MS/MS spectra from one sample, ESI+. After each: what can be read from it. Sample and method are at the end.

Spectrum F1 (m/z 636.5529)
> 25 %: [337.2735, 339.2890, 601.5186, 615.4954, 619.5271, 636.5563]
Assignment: Fragments are those of a diacylglycerol. Mass fits DG 18:1_18:2, C39H70O5, as [M+NH4]+. Double-bond positions are not determined. Elutes at 461 s.
Fragment ions: 337.2735: C21H37O3+; 339.2890: C21H39O3+; 601.5186: C39H69O4+; 619.5271: C39H71O5+; 636.5563: C39H74NO5+ precursor

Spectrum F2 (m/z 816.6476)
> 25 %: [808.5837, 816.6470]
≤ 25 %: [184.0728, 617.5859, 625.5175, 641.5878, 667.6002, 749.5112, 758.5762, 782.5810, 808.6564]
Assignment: Lipid: PC 38:1 (C46H90NO8P, [M+H]+). Only the total of carbons and double bonds is known. Elutes at 483 s.
Fragment ions: 184.0728: C5H15NO4P+; 617.5859: C41H77O3+; 625.5175: C34H74O7P+; 641.5878: C43H77O3+; 667.6002: C45H79O3+; 816.6470: C46H91NO8P+ precursor

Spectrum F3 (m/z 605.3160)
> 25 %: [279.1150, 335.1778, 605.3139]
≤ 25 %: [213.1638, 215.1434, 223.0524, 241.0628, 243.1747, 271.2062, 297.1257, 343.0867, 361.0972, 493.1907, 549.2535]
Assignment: Tentative: Bis (2,4-di-tert-butylphenyl) pentaerythritol diphosphite (C33H50O6P2, [M+H]+), CC(C)(C)c1ccc(OP2OCC3(CO2)COP(Oc2ccc(C(C)(C)C)cc2C(C)(C)C)OC3)c(C(C)(C)C)c1, or a close isomer. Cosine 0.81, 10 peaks. Elutes at 439 s.
Fragment ions: 213.1638: C16H21+; 215.1434: C15H19O+; 223.0524: C11H12O3P+; 243.1747: C17H23O+; 271.2062: C19H27O+; 335.1778: C19H28O3P+; 605.3139: C33H51O6P2+ precursor

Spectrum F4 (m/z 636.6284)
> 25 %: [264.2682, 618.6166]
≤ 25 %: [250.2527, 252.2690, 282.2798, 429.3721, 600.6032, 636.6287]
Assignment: [M+H]+ of Cer 18:1;O2/23:0, C41H81NO3 (rule-based lipid annotation). Elutes at 526 s.
Fragment ions: 250.2527: C17H32N+; 252.2690: C17H34N+; 264.2682: C18H34N+; 282.2798: C18H36NO+; 618.6166: C41H80NO2+; 636.6287: C41H82NO3+ precursor

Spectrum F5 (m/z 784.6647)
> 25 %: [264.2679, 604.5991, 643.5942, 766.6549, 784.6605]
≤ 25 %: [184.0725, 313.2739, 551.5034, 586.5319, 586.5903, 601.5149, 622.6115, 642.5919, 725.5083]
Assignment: Ion C46H90NO8+, likely [M+H]+ of C46H89NO8; structure open. Estimated probability 0.96. Elutes at 478 s.
Fragment ions: 184.0725: C9H12O4+•; 264.2679: C18H34N+; 313.2739: C19H37O3+; 551.5034: C35H67O4+; 586.5903: C40H76NO+; 604.5991: C40H78NO2+; 622.6115: C40H80NO3+; 766.6549: C46H88NO7+; 784.6605: C46H90NO8+ precursor

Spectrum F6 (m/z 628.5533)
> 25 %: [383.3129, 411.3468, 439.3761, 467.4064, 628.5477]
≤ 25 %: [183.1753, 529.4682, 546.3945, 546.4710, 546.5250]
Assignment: Level 3: TG 34:0 | C37H70O6 | [M+NH4]+. Sum composition; the individual chains are not resolved. Elutes at 495 s.
Fragment ions: 183.1753: C12H23O+; 383.3129: C23H43O4+; 411.3468: C25H47O4+; 439.3761: C27H51O4+; 467.4064: C29H55O4+; 546.4710: C31H64NO6+; 546.5250: C36H68NO2+; 628.5477: C37H74NO6+ precursor

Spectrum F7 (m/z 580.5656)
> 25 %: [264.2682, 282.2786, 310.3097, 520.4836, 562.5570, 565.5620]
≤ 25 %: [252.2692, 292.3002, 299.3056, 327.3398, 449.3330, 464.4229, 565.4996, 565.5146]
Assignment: Lipid: Cer 18:1;O2/19:0 (C37H73NO3, [M+H]+). Double-bond positions are not determined. Elutes at 467 s.
Fragment ions: 252.2692: C17H34N+; 264.2682: C18H34N+; 282.2786: C18H36NO+; 292.3002: C20H38N+; 310.3097: C20H40NO+; 562.5570: C37H72NO2+

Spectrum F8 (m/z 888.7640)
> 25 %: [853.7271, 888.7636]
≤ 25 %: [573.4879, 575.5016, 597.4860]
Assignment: Ion C55H102NO7+, likely [M+NH4]+ of C55H98O7; structure open. Estimated probability 0.98. Elutes at 548 s.
Fragment ions: 573.4879: C37H65O4+; 575.5016: C37H67O4+; 853.7271: C55H97O6+; 888.7636: C55H102NO7+ precursor

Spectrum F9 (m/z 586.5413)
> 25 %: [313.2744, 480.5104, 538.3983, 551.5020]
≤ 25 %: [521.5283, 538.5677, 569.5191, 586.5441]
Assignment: DG 16:0_16:0, C35H68O5, [M+NH4]+; diacylglycerol by its class-specific fragments. The spectrum gives chain length, not branching or attachment site. Elutes at 478 s.
Fragment ions: 313.2744: C19H37O3+; 551.5020: C35H67O4+; 586.5441: C35H72NO5+ precursor

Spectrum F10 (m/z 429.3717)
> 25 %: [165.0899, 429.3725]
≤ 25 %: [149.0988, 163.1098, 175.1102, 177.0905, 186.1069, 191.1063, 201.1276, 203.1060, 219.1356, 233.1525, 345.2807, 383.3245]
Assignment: Ion formula C29H49O2+; adduct and structure open. Class: Prenol lipids. Estimated probability 0.98. Elutes at 526 s.
Candidates for C29H48O2 [M+H]+, with the chance of each: Cc1c(C)c2c(c(C)c1O)CCC(C)(C=CCC(C)CCCC(C)CCCC(C)C)O2 0.26; other 0.74
Fragment ions: 165.0899: C10H13O2+; 177.0905: C11H13O2+; 191.1063: C12H15O2+; 201.1276: C14H17O+; 203.1060: C13H15O2+; 233.1525: C15H21O2+; 345.2807: C23H37O2+; 429.3725: C29H49O2+ precursor

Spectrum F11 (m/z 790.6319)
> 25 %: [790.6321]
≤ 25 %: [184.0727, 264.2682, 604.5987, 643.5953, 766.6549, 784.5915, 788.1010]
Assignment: PC 36:0, C44H88NO8P, [M+H]+; phosphatidylcholine by its class-specific fragments. Sum composition; the individual chains are not resolved. Elutes at 478 s.
Fragment ions: 184.0727: C5H15NO4P+; 264.2682: C18H34N+; 604.5987: C40H78NO2+; 790.6321: C44H89NO8P+ precursor

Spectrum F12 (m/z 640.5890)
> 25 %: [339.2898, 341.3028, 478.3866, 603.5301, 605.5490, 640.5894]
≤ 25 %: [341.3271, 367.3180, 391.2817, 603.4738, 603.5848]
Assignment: Level 3: DG 18:0_18:1 | C39H74O5 | [M+NH4]+. Double-bond positions are not determined. Elutes at 511 s.
Fragment ions: 339.2898: C21H39O3+; 341.3028: C21H41O3+; 605.5490: C39H73O4+; 640.5894: C39H78NO5+ precursor

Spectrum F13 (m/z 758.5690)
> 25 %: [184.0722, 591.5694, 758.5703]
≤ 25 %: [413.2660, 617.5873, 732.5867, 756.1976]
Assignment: Lipid: PC 34:2 (C42H80NO8P, [M+H]+). Elutes at 473 s.
Fragment ions: 184.0722: C5H15NO4P+; 591.5694: C39H75O3+; 617.5873: C41H77O3+; 758.5703: C42H81NO8P+ precursor

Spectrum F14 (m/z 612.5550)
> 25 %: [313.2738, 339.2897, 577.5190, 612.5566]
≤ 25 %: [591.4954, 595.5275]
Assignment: diacylglycerol; DG 16:0_18:1; C37H70O5; [M+NH4]+. Elutes at 481 s.
Fragment ions: 313.2738: C19H37O3+; 339.2897: C21H39O3+; 577.5190: C37H69O4+; 595.5275: C37H71O5+; 612.5566: C37H74NO5+ precursor

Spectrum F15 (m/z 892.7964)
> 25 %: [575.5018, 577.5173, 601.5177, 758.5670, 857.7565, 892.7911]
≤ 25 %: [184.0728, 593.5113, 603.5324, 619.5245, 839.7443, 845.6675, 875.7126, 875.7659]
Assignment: Ion C55H106NO7+, likely [M+NH4]+ of C55H102O7; structure open. Estimated probability 0.95. Elutes at 570 s.
Fragment ions: 184.0728: C9H12O4+•; 575.5018: C37H67O4+; 577.5173: C37H69O4+; 593.5113: C37H69O5+; 603.5324: C39H71O4+; 839.7443: C55H99O5+; 857.7565: C55H101O6+; 875.7659: C55H103O7+; 892.7911: C55H106NO7+ precursor

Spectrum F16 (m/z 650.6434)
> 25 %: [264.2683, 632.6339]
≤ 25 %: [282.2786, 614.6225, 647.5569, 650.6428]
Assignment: Cer 18:1;O2/24:0, C42H83NO3, [M+H]+; ceramide by its class-specific fragments. Elutes at 537 s.
Fragment ions: 264.2683: C18H34N+; 282.2786: C18H36NO+; 614.6225: C42H80NO+; 632.6339: C42H82NO2+; 650.6428: C42H84NO3+ precursor

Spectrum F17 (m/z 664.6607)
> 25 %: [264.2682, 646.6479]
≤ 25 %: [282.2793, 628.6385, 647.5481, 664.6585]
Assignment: Lipid: Cer 18:1;O2/25:0 (C43H85NO3, [M+H]+). Double-bond positions are not determined. Elutes at 550 s.
Fragment ions: 264.2682: C18H34N+; 282.2793: C18H36NO+; 628.6385: C43H82NO+; 646.6479: C43H84NO2+; 664.6585: C43H86NO3+ precursor

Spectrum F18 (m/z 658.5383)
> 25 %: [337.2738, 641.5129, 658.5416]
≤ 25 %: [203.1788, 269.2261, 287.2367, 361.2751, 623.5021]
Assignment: [M+NH4]+ of DG 18:2_20:4, C41H68O5 (rule-based lipid annotation). Double-bond positions are not determined. Elutes at 436 s.
Fragment ions: 203.1788: C15H23+; 269.2261: C20H29+; 287.2367: C20H31O+; 337.2738: C21H37O3+; 361.2751: C23H37O3+; 623.5021: C41H67O4+; 641.5129: C41H69O5+; 658.5416: C41H72NO5+ precursor

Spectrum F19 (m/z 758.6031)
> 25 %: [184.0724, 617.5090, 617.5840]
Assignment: Ion formula C43H85NO7P+; adduct and structure open. Class: Glycerophospholipids. Estimated probability 0.98. Elutes at 483 s.
Fragment ions: 184.0724: C5H15NO4P+; 617.5840: C41H77O3+

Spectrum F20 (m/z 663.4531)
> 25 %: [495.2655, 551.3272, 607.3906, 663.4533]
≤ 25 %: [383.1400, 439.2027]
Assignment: Neutral formula C42H63O4P ([M+H]+); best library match Tris(2,4-di-tert-butylphenyl)phosphate, SMILES CC(C)(C)c1ccc(OP(=O)(Oc2ccc(C(C)(C)C)cc2C(C)(C)C)Oc2ccc(C(C)(C)C)cc2C(C)(C)C)c(C(C)(C)C)c1. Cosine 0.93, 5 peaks. Elutes at 460 s.
Fragment ions: 383.1400: C22H24O4P+; 439.2027: C26H32O4P+; 495.2655: C30H40O4P+; 551.3272: C34H48O4P+; 607.3906: C38H56O4P+; 663.4533: C42H64O4P+ precursor

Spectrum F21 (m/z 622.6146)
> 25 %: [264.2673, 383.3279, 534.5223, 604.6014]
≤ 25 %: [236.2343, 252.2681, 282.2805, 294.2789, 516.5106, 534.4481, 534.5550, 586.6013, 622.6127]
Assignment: Lipid: Cer 18:1;O2/22:0 (C40H79NO3, [M+H]+). Elutes at 514 s.
Fragment ions: 252.2681: C17H34N+; 264.2673: C18H34N+; 282.2805: C18H36NO+; 294.2789: C19H36NO+; 534.5223: C35H68NO2+; 604.6014: C40H78NO2+; 622.6127: C40H80NO3+ precursor

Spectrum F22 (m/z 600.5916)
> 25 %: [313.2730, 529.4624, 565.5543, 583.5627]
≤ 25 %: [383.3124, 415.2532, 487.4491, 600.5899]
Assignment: Ion C37H78NO4+, likely [M+NH4]+ of C37H74O4; structure open. Estimated probability 0.99. Elutes at 542 s.
Fragment ions: 313.2730: C19H37O3+; 565.5543: C37H73O3+; 583.5627: C37H75O4+; 600.5899: C37H78NO4+ precursor

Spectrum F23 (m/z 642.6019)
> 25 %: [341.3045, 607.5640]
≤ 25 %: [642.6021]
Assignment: Fragments are those of a diacylglycerol. Mass fits DG 18:0_18:0, C39H76O5, as [M+NH4]+. Elutes at 534 s.
Fragment ions: 341.3045: C21H41O3+; 607.5640: C39H75O4+; 642.6021: C39H80NO5+ precursor

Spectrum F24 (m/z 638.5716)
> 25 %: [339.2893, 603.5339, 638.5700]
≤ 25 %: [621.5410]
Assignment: Lipid: DG 18:1_18:1 (C39H72O5, [M+NH4]+). Chain lengths come from the fragments; sn-positions and double-bond positions are open. Elutes at 485 s.
Fragment ions: 339.2893: C21H39O3+; 603.5339: C39H71O4+; 621.5410: C39H73O5+; 638.5700: C39H76NO5+ precursor

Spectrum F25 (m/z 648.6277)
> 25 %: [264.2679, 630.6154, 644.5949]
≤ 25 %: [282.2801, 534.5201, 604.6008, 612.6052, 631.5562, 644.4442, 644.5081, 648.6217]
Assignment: Cer 18:1;O2/24:1, C42H81NO3, [M+H]+; ceramide by its class-specific fragments. Elutes at 514 s.
Fragment ions: 264.2679: C18H34N+; 282.2801: C18H36NO+; 604.6008: C40H78NO2+; 612.6052: C42H78NO+; 630.6154: C42H80NO2+; 648.6217: C42H82NO3+ precursor

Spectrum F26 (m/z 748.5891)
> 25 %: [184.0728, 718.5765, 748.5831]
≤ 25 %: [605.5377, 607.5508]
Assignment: PC 33:0, C41H82NO8P, [M+H]+; phosphatidylcholine by its class-specific fragments. Elutes at 424 s.
Fragment ions: 184.0728: C5H15NO4P+; 718.5765: C40H81NO7P+; 748.5831: C41H83NO8P+ precursor

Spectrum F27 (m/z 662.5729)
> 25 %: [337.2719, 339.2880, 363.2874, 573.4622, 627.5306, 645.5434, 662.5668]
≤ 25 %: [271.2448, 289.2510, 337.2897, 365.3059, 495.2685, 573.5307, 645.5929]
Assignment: Lipid: DG 38:4 (C41H72O5, [M+NH4]+). Elutes at 475 s.
Fragment ions: 289.2510: C20H33O+; 337.2719: C21H37O3+; 337.2897: C25H37+; 339.2880: C21H39O3+; 363.2874: C23H39O3+; 365.3059: C23H41O3+; 627.5306: C41H71O4+; 645.5434: C41H73O5+; 662.5668: C41H76NO5+ precursor

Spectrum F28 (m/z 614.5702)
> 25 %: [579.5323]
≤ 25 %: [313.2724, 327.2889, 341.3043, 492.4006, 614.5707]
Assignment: Best ion formula, uncertain: C37H76NO5+. Elutes at 509 s.
Fragment ions: 313.2724: C19H37O3+; 327.2889: C20H39O3+; 341.3043: C21H41O3+; 579.5323: C37H71O4+; 614.5707: C37H76NO5+ precursor

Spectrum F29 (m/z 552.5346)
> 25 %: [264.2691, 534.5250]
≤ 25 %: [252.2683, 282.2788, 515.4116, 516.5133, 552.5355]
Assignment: [M+H]+ of Cer 18:1;O2/17:0, C35H69NO3 (rule-based lipid annotation). Elutes at 439 s.
Fragment ions: 252.2683: C17H34N+; 264.2691: C18H34N+; 282.2788: C18H36NO+; 516.5133: C35H66NO+; 534.5250: C35H68NO2+; 552.5355: C35H70NO3+ precursor

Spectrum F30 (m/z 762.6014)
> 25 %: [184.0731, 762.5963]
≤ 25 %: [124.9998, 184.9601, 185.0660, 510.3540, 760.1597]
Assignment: Fragments are those of a phosphatidylcholine. Mass fits PC 34:0, C42H84NO8P, as [M+H]+. Only the total of carbons and double bonds is known. Elutes at 441 s.
Fragment ions: 124.9998: C2H6O4P+; 184.0731: C5H15NO4P+; 510.3540: C25H53NO7P+; 762.5963: C42H85NO8P+ precursor

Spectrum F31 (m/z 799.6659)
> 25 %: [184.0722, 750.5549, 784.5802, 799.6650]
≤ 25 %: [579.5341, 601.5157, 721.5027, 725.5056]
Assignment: SM 41:2;O2, C46H91N2O6P, [M+H]+; sphingomyelin by its class-specific fragments. Elutes at 461 s.
Fragment ions: 184.0722: C5H15NO4P+; 799.6650: C46H92N2O6P+ precursor

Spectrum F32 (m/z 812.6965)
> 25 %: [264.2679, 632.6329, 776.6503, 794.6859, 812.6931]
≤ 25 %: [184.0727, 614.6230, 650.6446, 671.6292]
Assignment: Ion C48H94NO8+, likely [M+H]+ of C48H93NO8; structure open. Class: Sphingolipids. Estimated probability 0.97. Elutes at 507 s.
Fragment ions: 184.0727: C9H12O4+•; 264.2679: C18H34N+; 614.6230: C42H80NO+; 632.6329: C42H82NO2+; 650.6446: C42H84NO3+; 671.6292: C45H83O3+; 776.6503: C48H88O7+•; 794.6859: C48H92NO7+; 812.6931: C48H94NO8+ precursor

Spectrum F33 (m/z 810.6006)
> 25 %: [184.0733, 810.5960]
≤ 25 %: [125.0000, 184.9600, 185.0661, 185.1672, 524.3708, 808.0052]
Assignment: PC 38:4, C46H84NO8P, [M+H]+; phosphatidylcholine by its class-specific fragments. Elutes at 417 s.
Fragment ions: 125.0000: C2H6O4P+; 184.0733: C5H15NO4P+; 524.3708: C26H55NO7P+; 810.5960: C46H85NO8P+ precursor

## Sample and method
Source: Mus musculus
Material: plasma
Time: 10 months
Treatment: maternal control diet, no BPA
Data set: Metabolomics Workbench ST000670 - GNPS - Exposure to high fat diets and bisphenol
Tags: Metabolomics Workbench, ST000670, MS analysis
